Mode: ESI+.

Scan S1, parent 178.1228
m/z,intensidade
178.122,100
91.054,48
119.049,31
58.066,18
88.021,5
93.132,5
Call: Ion C11H16NO+, likely [M+H]+ of C11H15NO; structure open. Estimated probability 0.94. Retention 21.0 min.

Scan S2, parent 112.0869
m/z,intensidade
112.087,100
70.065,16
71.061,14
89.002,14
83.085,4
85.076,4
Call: The ion is C5H10N3+. Estimated probability 1.00. Retention 21.0 min.

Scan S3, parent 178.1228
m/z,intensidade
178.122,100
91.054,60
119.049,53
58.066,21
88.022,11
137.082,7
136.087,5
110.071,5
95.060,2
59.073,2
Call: The ion is C11H16NO+. Estimated probability 1.00. Retention 21.2 min.
Chance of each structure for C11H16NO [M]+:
- trimethyl(phenacyl)azanium, C[N+](C)(C)CC(=O)c1ccccc1, p=0.45
- (4-formylphenyl)methyl-trimethylazanium, C[N+](C)(C)Cc1ccc(C=O)cc1, p=0.07
- trimethyl-(2-oxo-1-phenylethyl)azanium, C[N+](C)(C)C(C=O)c1ccccc1, p=0.04
- not listed, p=0.44

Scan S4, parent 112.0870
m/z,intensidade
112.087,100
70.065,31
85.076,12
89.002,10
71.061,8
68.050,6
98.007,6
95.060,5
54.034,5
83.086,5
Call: Ion C5H10N3+, likely [M+H]+ of C5H9N3; structure open. Class: Azoles. Estimated probability 0.94. Retention 21.2 min.
Chance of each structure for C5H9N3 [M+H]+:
- 4,5-dimethyl-1H-imidazol-2-amine, Cc1nc(N)[nH]c1C, p=0.28
- 3,5-dimethyl-4H-imidazol-2-imine, CC1=NC(=N)N(C)C1, p=0.05
- 4-methyl-1,4-dihydropyrimidin-2-amine, CC1C=CNC(N)=N1, p=0.04
- not listed, p=0.63

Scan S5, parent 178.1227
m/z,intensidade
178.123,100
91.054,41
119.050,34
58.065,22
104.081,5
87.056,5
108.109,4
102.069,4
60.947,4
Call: The ion is C11H16NO+. Estimated probability 1.00. Retention 21.3 min.
Chance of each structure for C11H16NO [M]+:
- (3-formylphenyl)methyl-trimethylazanium, C[N+](C)(C)Cc1cccc(C=O)c1, p=0.34
- (2-formylphenyl)methyl-trimethylazanium, C[N+](C)(C)Cc1ccccc1C=O, p=0.27
- trimethyl(phenacyl)azanium, C[N+](C)(C)CC(=O)c1ccccc1, p=0.16
- (4-formylphenyl)methyl-trimethylazanium, C[N+](C)(C)Cc1ccc(C=O)cc1, p=0.04
- not listed, p=0.19

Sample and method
Species: Camellia sinensis
MS platform: Thermo Q-Exactive Focus
Study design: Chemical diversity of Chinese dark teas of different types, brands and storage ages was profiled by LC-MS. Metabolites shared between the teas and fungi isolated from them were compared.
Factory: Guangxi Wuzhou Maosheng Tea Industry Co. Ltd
Time: 6 years storage
Treatment: Liubao tea
Material: dark tea leaves
Title: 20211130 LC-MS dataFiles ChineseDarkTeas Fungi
